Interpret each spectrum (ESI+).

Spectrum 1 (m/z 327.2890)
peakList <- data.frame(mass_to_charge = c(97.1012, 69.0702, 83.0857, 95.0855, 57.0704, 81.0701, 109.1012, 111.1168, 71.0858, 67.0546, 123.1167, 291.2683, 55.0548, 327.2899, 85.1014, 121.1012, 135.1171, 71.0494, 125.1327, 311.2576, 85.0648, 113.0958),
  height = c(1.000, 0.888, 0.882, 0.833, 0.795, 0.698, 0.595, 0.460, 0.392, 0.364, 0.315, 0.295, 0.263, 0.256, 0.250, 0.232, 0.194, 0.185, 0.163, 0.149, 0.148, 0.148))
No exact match. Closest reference: FA 18:1 ([M+H]+ 283.2632), shifted by +44.0262 (+C2H4O). So [M+H]+ of C20H38O3. Treat the relationship as a lead only. Elutes at 298 s.
Peak assignments: 55.0548 C4H7+; 57.0704 C4H9+; 67.0546 C5H7+; 69.0702 C5H9+; 71.0494 C4H7O+; 71.0858 C5H11+; 81.0701 C6H9+; 83.0857 C6H11+; 85.0648 C5H9O+; 85.1014 C6H13+; 95.0855 C7H11+; 97.1012 C7H13+; 109.1012 C8H13+; 111.1168 C8H15+; 113.0958 C7H13O+; 123.1167 C9H15+; 135.1171 C10H15+; 291.2683 C20H35O+ loss of 2 H2O; 327.2899 precursor

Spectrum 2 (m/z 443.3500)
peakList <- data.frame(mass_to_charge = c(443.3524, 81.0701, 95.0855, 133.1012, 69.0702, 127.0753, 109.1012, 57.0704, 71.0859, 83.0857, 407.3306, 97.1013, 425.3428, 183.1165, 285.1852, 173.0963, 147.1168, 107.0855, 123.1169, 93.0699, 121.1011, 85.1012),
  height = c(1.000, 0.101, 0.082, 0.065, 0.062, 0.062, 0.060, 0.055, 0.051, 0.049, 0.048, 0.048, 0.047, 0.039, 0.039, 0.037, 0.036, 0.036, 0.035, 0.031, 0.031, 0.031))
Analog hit: cholestan-6-oxo-3,5-diol (LMST01010126) | CC(C)CCCC(C)C1CCC2C3CC(=O)C4(O)CC(O)CCC4(C)C3CCC12C | [M+H-H2O]+ | delta +42.0106 | +C2H2O. Ion formula C29H47O3+. The link is tentative. Elutes at 299 s.
Peak assignments: 57.0704 C4H9+; 69.0702 C5H9+; 71.0859 C5H11+; 81.0701 C6H9+; 83.0857 C6H11+; 93.0699 C7H9+; 95.0855 C7H11+; 97.1013 C7H13+; 107.0855 C8H11+; 109.1012 C8H13+; 123.1169 C9H15+; 133.1012 C10H13+; 147.1168 C11H15+; 173.0963 C12H13O+; 407.3306 C29H43O+ loss of 2 H2O; 425.3428 C29H45O2+ loss of H2O; 443.3524 precursor

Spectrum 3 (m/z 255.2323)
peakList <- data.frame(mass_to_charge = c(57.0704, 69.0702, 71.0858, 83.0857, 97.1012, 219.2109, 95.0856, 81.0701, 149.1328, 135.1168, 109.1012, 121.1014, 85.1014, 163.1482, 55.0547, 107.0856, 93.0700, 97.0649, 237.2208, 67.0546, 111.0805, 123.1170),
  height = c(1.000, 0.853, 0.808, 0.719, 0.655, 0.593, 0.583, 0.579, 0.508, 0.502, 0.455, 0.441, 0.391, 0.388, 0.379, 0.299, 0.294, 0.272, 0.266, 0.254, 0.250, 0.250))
Ion formula C16H31O2+; adduct and structure open. Likely class: Fatty Acyls. Confidence 1.00. Elutes at 300 s.
Peak assignments: 55.0547 C4H7+; 57.0704 C4H9+; 67.0546 C5H7+; 69.0702 C5H9+; 71.0858 C5H11+; 81.0701 C6H9+; 83.0857 C6H11+; 85.1014 C6H13+; 93.0700 C7H9+; 95.0856 C7H11+; 97.0649 C6H9O+; 97.1012 C7H13+; 107.0856 C8H11+; 109.1012 C8H13+; 111.0805 C7H11O+; 123.1170 C9H15+; 135.1168 C10H15+; 219.2109 C16H27+ loss of 2 H2O; 237.2208 C16H29O+ loss of H2O

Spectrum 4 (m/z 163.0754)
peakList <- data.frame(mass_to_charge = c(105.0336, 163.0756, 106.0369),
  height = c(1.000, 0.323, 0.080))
Ion formula C10H11O2+; adduct and structure open. Confidence 1.00. Elutes at 305 s.
Peak assignments: 105.0336 C7H5O+ loss of C3H6O; 163.0756 precursor
Chance of each structure for C10H10O2 [M+H]+: Benzoylacetone, CC(=O)CC(=O)c1ccccc1, p=0.48; Allyl benzoate, C=CCOC(=O)c1ccccc1, p=0.10; not listed, p=0.42

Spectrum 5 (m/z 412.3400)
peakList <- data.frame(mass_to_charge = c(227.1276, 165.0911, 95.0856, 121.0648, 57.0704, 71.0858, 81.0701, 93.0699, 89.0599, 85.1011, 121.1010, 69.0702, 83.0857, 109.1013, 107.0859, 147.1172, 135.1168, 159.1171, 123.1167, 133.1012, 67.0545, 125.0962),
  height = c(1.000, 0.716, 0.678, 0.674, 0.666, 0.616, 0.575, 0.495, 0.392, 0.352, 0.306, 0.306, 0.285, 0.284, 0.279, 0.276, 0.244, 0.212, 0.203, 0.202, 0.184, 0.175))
Ion C24H46NO4+, likely [M+NH4]+ of C24H42O4; structure open. Confidence 0.95. Elutes at 307 s.
Peak assignments: 57.0704 C4H9+; 67.0545 C5H7+; 69.0702 C5H9+; 71.0858 C5H11+; 81.0701 C6H9+; 83.0857 C6H11+; 85.1011 C6H13+; 93.0699 C7H9+; 95.0856 C7H11+; 107.0859 C8H11+; 109.1013 C8H13+; 121.0648 C8H9O+; 123.1167 C9H15+; 133.1012 C10H13+; 135.1168 C10H15+; 147.1172 C11H15+; 159.1171 C12H15+; 165.0911 C10H13O2+; 227.1276 C12H19O4+
Chance of each structure for C24H42O4 [M+NH4]+: 2-[2-(2-dodecoxyethoxy)ethoxy]ethoxybenzene, CCCCCCCCCCCCOCCOCCOCCOc1ccccc1, p=0.16; not listed, p=0.84

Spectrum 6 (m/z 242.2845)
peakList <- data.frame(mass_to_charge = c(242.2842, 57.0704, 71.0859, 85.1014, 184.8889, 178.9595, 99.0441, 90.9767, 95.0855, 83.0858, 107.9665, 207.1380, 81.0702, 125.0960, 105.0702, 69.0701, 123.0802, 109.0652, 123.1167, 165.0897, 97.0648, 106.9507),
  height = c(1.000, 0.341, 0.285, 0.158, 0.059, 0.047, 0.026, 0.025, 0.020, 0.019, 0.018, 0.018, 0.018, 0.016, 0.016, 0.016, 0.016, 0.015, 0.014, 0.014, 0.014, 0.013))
Ion formula C16H36N+; adduct and structure open. Likely class: Organonitrogen compounds. Confidence 1.00. Elutes at 312 s.
Peak assignments: 57.0704 C4H9+; 69.0701 C5H9+; 71.0859 C5H11+; 83.0858 C6H11+; 85.1014 C6H13+; 242.2842 precursor

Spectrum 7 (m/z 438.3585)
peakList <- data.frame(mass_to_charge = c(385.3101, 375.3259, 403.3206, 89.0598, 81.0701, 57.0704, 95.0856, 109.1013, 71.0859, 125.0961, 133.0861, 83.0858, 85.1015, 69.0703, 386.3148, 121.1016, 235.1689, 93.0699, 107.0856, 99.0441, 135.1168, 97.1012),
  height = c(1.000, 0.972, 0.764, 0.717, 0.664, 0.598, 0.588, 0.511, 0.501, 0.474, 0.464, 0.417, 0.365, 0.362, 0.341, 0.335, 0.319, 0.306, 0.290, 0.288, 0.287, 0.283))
Ion C26H48NO4+, likely [M+NH4]+ of C26H44O4; structure open. Confidence 0.97. Elutes at 313 s.
Peak assignments: 57.0704 C4H9+; 69.0703 C5H9+; 71.0859 C5H11+; 81.0701 C6H9+; 83.0858 C6H11+; 85.1015 C6H13+; 93.0699 C7H9+; 95.0856 C7H11+; 97.1012 C7H13+; 99.0441 C5H7O2+; 107.0856 C8H11+; 109.1013 C8H13+; 135.1168 C10H15+; 235.1689 C15H23O2+; 375.3259 C25H43O2+ loss of CH5NO2; 385.3101 C26H41O2+ loss of 2 H2O + NH3; 403.3206 C26H43O3+ loss of H2O + NH3

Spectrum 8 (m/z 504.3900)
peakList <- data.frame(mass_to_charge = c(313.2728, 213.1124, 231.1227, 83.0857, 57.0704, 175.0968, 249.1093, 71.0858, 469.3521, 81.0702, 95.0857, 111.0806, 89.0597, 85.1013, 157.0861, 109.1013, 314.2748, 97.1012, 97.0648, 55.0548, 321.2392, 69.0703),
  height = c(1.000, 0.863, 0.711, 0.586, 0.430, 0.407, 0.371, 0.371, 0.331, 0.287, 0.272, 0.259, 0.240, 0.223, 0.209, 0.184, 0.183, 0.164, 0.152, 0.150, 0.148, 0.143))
Ion C27H54NO7+, likely [M+NH4]+ of C27H50O7; structure open. Likely class: Glycerolipids. Confidence 0.98. Elutes at 314 s.
Peak assignments: 55.0548 C4H7+; 57.0704 C4H9+; 69.0703 C5H9+; 71.0858 C5H11+; 81.0702 C6H9+; 83.0857 C6H11+; 85.1013 C6H13+; 95.0857 C7H11+; 97.0648 C6H9O+; 97.1012 C7H13+; 109.1013 C8H13+; 111.0806 C7H11O+; 157.0861 C8H13O3+; 175.0968 C8H15O4+; 213.1124 C11H17O4+; 231.1227 C11H19O5+; 313.2728 C19H37O3+; 469.3521 C27H49O6+ loss of H2O + NH3

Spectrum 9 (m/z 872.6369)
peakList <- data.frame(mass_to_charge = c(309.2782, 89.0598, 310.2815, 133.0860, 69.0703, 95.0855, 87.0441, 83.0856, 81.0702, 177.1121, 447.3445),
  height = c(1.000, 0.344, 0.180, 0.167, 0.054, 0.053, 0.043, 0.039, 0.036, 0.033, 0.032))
Ion C44H90NO15+, likely [M+NH4]+ of C44H86O15; structure open. Confidence 0.91. Elutes at 314 s.
Peak assignments: 69.0703 C5H9+; 87.0441 C4H7O2+; 89.0598 C4H9O2+; 95.0855 C7H11+; 133.0860 C6H13O3+; 309.2782 C20H37O2+
Chance of each structure for C44H86O15 [M+NH4]+: CCCCCCCCC=CCCCCCCCC(=O)OCCOCCOCCOCCOCCOCCOCCOCCOCCOCCOCCOCCOCCO (in silico), p=0.20; not listed, p=0.80

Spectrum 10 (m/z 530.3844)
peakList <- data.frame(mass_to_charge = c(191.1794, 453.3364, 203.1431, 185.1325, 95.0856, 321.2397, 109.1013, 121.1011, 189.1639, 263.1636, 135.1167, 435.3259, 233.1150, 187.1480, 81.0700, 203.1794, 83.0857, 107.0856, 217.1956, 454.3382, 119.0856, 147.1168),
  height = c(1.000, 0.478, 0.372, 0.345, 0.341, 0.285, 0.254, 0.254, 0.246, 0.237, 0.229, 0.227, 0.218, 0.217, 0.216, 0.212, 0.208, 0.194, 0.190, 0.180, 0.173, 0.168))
Ion C32H52NO5+, likely [M+NH4]+ of C32H48O5; structure open. Confidence 0.95. Elutes at 316 s.
Peak assignments: 81.0700 C6H9+; 83.0857 C6H11+; 95.0856 C7H11+; 107.0856 C8H11+; 109.1013 C8H13+; 119.0856 C9H11+; 135.1167 C10H15+; 147.1168 C11H15+; 185.1325 C14H17+; 187.1480 C14H19+; 189.1639 C14H21+; 191.1794 C14H23+; 203.1431 C14H19O+; 203.1794 C15H23+; 217.1956 C16H25+; 263.1636 C16H23O3+; 435.3259 C30H43O2+ loss of C2H9NO3; 453.3364 C30H45O3+ loss of C2H7NO2

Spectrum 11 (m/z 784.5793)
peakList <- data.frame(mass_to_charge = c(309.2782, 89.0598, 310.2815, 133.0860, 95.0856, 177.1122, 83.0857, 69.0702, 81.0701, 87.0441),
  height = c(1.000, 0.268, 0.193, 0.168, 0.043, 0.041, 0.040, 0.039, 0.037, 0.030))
Ion C40H82NO13+, likely [M+NH4]+ of C40H78O13; structure open. Confidence 0.98. Elutes at 316 s.
Peak assignments: 83.0857 C6H11+; 89.0598 C4H9O2+; 95.0856 C7H11+; 133.0860 C6H13O3+; 177.1122 C8H17O4+; 309.2782 C20H37O2+
Chance of each structure for C40H78O13 [M+NH4]+: CCCCCCCCC=CCCCCCCCC(=O)OCCOCCOCCOCCOCCOCCOCCOCCOCCOCCOCCO (in silico), p=0.20; not listed, p=0.80

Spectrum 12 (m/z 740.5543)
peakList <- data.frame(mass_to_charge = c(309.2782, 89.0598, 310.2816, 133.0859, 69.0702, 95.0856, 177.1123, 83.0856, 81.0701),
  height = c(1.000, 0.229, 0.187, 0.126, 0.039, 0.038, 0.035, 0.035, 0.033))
Ion C38H78NO12+, likely [M+NH4]+ of C38H74O12; structure open. Likely class: Fatty Acyls. Confidence 1.00. Elutes at 317 s.
Peak assignments: 89.0598 C4H9O2+; 133.0859 C6H13O3+; 309.2782 C20H37O2+
Chance of each structure for C38H74O12 [M+NH4]+: CCCCCCCCC=CCCCCCCCC(=O)OCCOCCOCCOCCOCCOCCOCCOCCOCCOCCO (in silico), p=0.22; not listed, p=0.78

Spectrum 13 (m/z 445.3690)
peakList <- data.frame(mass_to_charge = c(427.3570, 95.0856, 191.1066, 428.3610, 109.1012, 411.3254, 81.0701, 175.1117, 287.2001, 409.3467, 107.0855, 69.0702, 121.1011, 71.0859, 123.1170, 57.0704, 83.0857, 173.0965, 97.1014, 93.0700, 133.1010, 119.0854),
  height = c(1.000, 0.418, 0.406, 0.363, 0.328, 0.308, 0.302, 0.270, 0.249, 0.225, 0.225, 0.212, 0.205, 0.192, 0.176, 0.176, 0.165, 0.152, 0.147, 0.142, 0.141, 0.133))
Ion C29H49O3+, likely [M+H]+ of C29H48O3; structure open. Likely class: Steroids and steroid derivatives. Confidence 0.96. Elutes at 317 s.
Peak assignments: 57.0704 C4H9+; 69.0702 C5H9+; 71.0859 C5H11+; 81.0701 C6H9+; 83.0857 C6H11+; 93.0700 C7H9+; 95.0856 C7H11+; 97.1014 C7H13+; 107.0855 C8H11+; 109.1012 C8H13+; 119.0854 C9H11+; 123.1170 C9H15+; 133.1010 C10H13+; 173.0965 C12H13O+; 175.1117 C12H15O+; 191.1066 C12H15O2+; 287.2001 C19H27O2+; 409.3467 C29H45O+ loss of 2 H2O; 411.3254 C28H43O2+ loss of CH6O; 427.3570 C29H47O2+ loss of H2O

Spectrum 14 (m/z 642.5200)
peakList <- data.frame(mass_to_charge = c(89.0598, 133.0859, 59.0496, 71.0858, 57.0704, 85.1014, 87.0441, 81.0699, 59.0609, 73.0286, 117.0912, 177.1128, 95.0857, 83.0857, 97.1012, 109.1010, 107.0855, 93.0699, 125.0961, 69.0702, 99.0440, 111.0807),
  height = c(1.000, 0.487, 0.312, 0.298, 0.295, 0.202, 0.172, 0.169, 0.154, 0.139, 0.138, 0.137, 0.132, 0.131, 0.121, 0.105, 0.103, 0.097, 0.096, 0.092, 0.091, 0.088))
Ion C33H72NO10+, likely [M+NH4]+ of C33H68O10; structure open. Likely class: Organooxygen compounds. Confidence 0.93. Elutes at 317 s.
Peak assignments: 57.0704 C4H9+; 59.0496 C3H7O+; 69.0702 C5H9+; 71.0858 C5H11+; 73.0286 C3H5O2+; 81.0699 C6H9+; 83.0857 C6H11+; 85.1014 C6H13+; 87.0441 C4H7O2+; 89.0598 C4H9O2+; 93.0699 C7H9+; 95.0857 C7H11+; 97.1012 C7H13+; 99.0440 C5H7O2+; 107.0855 C8H11+; 109.1010 C8H13+; 111.0807 C7H11O+; 117.0912 C6H13O2+; 133.0859 C6H13O3+; 177.1128 C8H17O4+
Chance of each structure for C33H68O10 [M+NH4]+: CCCCCCCCCCCCCCCOCCOCCOCCOCCOCCOCCOCCOCCOCCO, p=0.30; not listed, p=0.70

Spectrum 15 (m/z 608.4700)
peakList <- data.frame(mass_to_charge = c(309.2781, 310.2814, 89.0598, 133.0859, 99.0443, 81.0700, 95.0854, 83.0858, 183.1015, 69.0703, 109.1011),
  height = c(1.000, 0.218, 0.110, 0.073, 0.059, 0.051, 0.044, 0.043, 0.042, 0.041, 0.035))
Ion C32H66NO9+, likely [M+NH4]+ of C32H62O9; structure open. Likely class: Fatty Acyls. Confidence 0.96. Elutes at 321 s.
Peak assignments: 69.0703 C5H9+; 81.0700 C6H9+; 83.0858 C6H11+; 95.0854 C7H11+; 99.0443 C5H7O2+; 183.1015 C10H15O3+; 309.2781 C20H37O2+
Chance of each structure for C32H62O9 [M+NH4]+: CCCCCCCCC=CCCCCCCCC(=O)OCCOCCOCCOCCOCCOCCOCCO (in silico), p=0.17; not listed, p=0.83

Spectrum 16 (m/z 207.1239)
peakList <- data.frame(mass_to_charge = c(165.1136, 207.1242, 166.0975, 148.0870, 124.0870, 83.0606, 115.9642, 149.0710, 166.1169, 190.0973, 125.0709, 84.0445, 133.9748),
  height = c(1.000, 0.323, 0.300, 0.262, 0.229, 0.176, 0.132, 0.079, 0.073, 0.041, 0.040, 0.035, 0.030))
Ion formula C10H15N4O+; adduct and structure open. Confidence 1.00. Elutes at 321 s.
Peak assignments: 83.0606 C4H7N2+; 124.0870 C6H10N3+ loss of C4H5NO; 125.0709 C6H9N2O+ loss of C4H6N2; 148.0870 C8H10N3+ loss of C2H5NO; 149.0710 C8H9N2O+ loss of C2H6N2; 165.1136 C8H13N4+ loss of C2H2O; 166.0975 C8H12N3O+ loss of C2H3N; 190.0973 C10H12N3O+ loss of NH3; 207.1242 precursor

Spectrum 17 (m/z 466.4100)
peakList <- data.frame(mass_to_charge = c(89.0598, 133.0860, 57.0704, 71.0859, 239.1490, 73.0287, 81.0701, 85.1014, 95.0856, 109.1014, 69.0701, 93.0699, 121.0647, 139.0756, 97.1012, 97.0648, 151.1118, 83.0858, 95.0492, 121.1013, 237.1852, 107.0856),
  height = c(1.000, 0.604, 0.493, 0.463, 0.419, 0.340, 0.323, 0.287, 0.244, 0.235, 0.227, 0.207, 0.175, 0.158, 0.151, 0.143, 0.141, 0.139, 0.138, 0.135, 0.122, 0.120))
Ion C25H56NO6+, likely [M+NH4]+ of C25H52O6; structure open. Confidence 0.92. Elutes at 322 s.
Peak assignments: 57.0704 C4H9+; 69.0701 C5H9+; 71.0859 C5H11+; 73.0287 C3H5O2+; 81.0701 C6H9+; 83.0858 C6H11+; 85.1014 C6H13+; 93.0699 C7H9+; 95.0492 C6H7O+; 95.0856 C7H11+; 97.0648 C6H9O+; 97.1012 C7H13+; 107.0856 C8H11+; 109.1014 C8H13+; 121.0647 C8H9O+; 139.0756 C8H11O2+; 151.1118 C10H15O+; 237.1852 C15H25O2+; 239.1490 C10H23O6+
Chance of each structure for C25H52O6 [M+NH4]+: CCCCCCCCCCCCCCCOCCOCCOCCOCCOCCO, p=0.29; CC(C)CCCC(C)CCCC(C)CCOCCOCCOCCOCCOCCO, p=0.03; not listed, p=0.68

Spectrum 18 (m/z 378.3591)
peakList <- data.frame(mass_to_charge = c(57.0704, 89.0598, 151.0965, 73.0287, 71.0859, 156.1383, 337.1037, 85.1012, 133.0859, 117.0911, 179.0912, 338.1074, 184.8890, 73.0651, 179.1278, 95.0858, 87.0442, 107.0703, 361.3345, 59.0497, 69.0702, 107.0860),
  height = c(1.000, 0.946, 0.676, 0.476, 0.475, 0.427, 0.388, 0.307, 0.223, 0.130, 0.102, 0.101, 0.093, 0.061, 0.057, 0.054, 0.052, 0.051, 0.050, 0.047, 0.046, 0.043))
Ion formula C21H48NO4+; adduct and structure open. Likely class: Organooxygen compounds. Confidence 0.99. Elutes at 323 s.
Peak assignments: 57.0704 C4H9+; 59.0497 C3H7O+; 69.0702 C5H9+; 71.0859 C5H11+; 73.0287 C3H5O2+; 73.0651 C4H9O+; 85.1012 C6H13+; 87.0442 C4H7O2+; 95.0858 C7H11+; 107.0703 C4H11O3+; 107.0860 C8H11+; 117.0911 C6H13O2+; 151.0965 C6H15O4+; 156.1383 C9H18NO+; 179.1278 C8H19O4+

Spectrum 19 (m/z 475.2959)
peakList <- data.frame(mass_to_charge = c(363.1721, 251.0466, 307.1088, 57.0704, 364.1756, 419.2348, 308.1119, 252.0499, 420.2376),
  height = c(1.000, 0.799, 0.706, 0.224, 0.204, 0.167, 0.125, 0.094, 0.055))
Ion C28H44O4P+, likely [M+H]+ of C28H43O4P; structure open. Likely class: Organic phosphoric acids and derivatives. Confidence 0.90. Elutes at 325 s.
Peak assignments: 57.0704 C4H9+; 251.0466 C12H12O4P+; 307.1088 C16H20O4P+; 363.1721 C20H28O4P+; 419.2348 C24H36O4P+ loss of C4H8
Chance of each structure for C28H43O4P [M+H]+: bis(2,4-ditert-butylphenyl) hydrogen phosphate, CC(C)(C)c1ccc(OP(=O)(O)Oc2ccc(C(C)(C)C)cc2C(C)(C)C)c(C(C)(C)C)c1, p=0.30; bis(2,6-ditert-butylphenyl) hydrogen phosphate, CC(C)(C)c1cccc(C(C)(C)C)c1OP(=O)(O)Oc1c(C(C)(C)C)cccc1C(C)(C)C, p=0.07; CC(C)(C)CC(C)(C)c1ccc(OP(=O)(O)Oc2ccc(C(C)(C)CC(C)(C)C)cc2)cc1, p=0.04; bis(3,5-ditert-butylphenyl) hydrogen phosphate, CC(C)(C)c1cc(OP(=O)(O)Oc2cc(C(C)(C)C)cc(C(C)(C)C)c2)cc(C(C)(C)C)c1, p=0.03; not listed, p=0.56

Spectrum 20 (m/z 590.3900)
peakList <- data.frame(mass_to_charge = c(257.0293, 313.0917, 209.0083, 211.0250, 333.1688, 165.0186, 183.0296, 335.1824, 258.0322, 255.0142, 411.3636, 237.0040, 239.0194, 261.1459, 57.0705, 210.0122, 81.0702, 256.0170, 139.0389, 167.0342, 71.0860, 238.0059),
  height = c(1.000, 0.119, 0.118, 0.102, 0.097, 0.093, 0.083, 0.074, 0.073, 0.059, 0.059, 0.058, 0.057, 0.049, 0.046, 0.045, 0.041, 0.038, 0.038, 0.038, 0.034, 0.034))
Not annotated. Elutes at 326 s.

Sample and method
Organism: Homo sapiens
Mass spectrometer: Q Exactive
Method: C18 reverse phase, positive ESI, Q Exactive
Extract: ethanol-water (9:1)
Time: day 1
Material: arm skin swab
Tags: SEED, untargeted metabolomics, fecal
MassIVE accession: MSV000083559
